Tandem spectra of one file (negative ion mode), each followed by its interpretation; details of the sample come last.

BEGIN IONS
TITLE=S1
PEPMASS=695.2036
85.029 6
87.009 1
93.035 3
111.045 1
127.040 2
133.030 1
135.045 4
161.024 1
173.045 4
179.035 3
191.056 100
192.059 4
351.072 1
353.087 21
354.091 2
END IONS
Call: No confident match or formula. Energy setting: 27.5.

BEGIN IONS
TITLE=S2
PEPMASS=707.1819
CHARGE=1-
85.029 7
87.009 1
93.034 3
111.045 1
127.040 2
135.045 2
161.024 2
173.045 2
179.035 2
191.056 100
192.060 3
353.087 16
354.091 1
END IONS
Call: Fragment formulas: 353.087 C16H17O9-, 191.056 C7H11O6-, 85.029 C4H5O2-. The ion is C32H35O18-. Class: Organooxygen compounds. Energy setting: 27.5.
Chance of each structure for C16H18O9 [2M-H]-: 30% Chlorogenic Acid, O=C(C=Cc1ccc(O)c(O)c1)OC1CC(O)(C(=O)O)CC(O)C1O; 70% other

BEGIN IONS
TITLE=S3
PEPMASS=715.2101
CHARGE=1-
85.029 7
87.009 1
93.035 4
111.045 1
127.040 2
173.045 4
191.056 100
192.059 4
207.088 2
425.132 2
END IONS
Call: Main product ions: 191.056 C7H11O6-, 85.029 C4H5O2-. Ion C31H39O19-; neutral C31H40O19, RDBE 12; structure open. Energy setting: 27.5.

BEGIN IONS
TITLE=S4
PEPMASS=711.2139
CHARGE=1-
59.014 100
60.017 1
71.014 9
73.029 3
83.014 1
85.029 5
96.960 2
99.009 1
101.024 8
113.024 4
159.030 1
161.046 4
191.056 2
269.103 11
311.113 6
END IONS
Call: Assigned ions: 269.103 C13H17O6-, 71.014 C3H3O2-, 59.014 C2H3O2-. Ion C32H39O18-, likely [M+HCOO]- of C31H38O16; structure open. Energy setting: 27.5.

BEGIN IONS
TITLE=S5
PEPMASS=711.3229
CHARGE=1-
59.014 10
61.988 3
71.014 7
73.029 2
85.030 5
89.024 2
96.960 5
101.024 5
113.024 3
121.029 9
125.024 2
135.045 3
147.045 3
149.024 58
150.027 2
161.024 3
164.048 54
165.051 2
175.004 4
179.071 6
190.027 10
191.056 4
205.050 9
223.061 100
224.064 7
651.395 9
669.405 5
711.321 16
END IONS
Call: Fragment formulas: 223.061 C11H11O5-, 205.050 C11H9O4-, 149.024 C8H5O3-, 121.029 C7H5O2-, 71.014 C3H3O2-, 59.014 C2H3O2-. Ion C35H51O15-, likely [M-H]- of C35H52O15; structure open. Energy setting: 27.5.

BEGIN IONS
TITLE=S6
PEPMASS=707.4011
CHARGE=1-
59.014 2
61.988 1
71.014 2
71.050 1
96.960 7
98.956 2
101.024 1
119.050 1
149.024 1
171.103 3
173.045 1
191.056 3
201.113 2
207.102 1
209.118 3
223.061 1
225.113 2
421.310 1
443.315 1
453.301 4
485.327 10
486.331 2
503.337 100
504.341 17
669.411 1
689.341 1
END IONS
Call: Ion C38H59O12-, likely [M-H]- of C38H60O12; structure open. Energy setting: 27.5.
Chance of each structure for C38H60O12 [M-H]-: 10% CC(=O)OCC1OC(OC(=O)C23CCC(C)C(C)(O)C2C2=CCC4C5(C)CC(O)C(O)C(C)(CO)C5CCC4(C)C2(C)CC3)C(O)C(O)C1O; 90% other

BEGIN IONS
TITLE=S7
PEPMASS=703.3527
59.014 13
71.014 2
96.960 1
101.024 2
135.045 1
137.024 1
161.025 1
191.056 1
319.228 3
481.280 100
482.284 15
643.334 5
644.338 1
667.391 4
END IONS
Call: No confident match or formula. Energy setting: 27.5.

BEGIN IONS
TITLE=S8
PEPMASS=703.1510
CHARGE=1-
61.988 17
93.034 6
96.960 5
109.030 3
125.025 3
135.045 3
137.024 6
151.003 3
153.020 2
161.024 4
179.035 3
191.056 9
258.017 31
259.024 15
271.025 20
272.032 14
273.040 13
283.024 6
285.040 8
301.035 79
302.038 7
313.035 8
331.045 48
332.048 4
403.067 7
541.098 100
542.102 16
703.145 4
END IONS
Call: The ion is C32H31O18-. Class: Benzopyrans. Energy setting: 27.5.

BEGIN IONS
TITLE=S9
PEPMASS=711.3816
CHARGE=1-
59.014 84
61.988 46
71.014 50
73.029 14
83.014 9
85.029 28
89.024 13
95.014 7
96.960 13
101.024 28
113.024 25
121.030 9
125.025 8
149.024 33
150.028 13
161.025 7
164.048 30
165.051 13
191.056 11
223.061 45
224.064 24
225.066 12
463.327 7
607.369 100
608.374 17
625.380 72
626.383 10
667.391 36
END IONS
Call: Fragments: 607.369 C30H55O12-, 59.014 C2H3O2-. The ion is C33H59O16-. Energy setting: 27.5.

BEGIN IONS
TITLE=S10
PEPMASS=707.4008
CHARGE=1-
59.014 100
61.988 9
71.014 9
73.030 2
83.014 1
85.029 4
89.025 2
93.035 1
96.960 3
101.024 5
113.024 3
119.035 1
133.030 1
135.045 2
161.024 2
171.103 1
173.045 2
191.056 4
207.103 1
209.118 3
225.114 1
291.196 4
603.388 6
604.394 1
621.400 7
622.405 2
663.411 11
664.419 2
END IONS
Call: Ion C38H59O12-, likely [M-H]- of C38H60O12; structure open. Energy setting: 27.5.

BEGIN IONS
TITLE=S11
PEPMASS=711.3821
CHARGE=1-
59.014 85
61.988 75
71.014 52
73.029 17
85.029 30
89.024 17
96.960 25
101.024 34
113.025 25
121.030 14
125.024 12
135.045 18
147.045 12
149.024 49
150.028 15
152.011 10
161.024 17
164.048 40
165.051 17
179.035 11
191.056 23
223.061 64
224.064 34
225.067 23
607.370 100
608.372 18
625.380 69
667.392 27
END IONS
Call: The ion is C33H59O16-. Energy setting: 27.5.

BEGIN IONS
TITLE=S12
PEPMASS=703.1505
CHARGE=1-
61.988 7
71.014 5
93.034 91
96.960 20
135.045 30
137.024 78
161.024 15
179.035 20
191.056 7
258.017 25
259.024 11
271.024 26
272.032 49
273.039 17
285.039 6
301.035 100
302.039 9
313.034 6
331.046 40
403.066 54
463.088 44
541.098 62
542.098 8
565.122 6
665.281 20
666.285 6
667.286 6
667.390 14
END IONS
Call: Ion C32H31O18-, likely [M-H]- of C32H32O18; structure open. Energy setting: 27.5.

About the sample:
Source given for the study: Coffea arabica
Acquired on: Q Exactive
Project: Reference metabolome of Coffea arabica, several tissues, redundant spectra removed
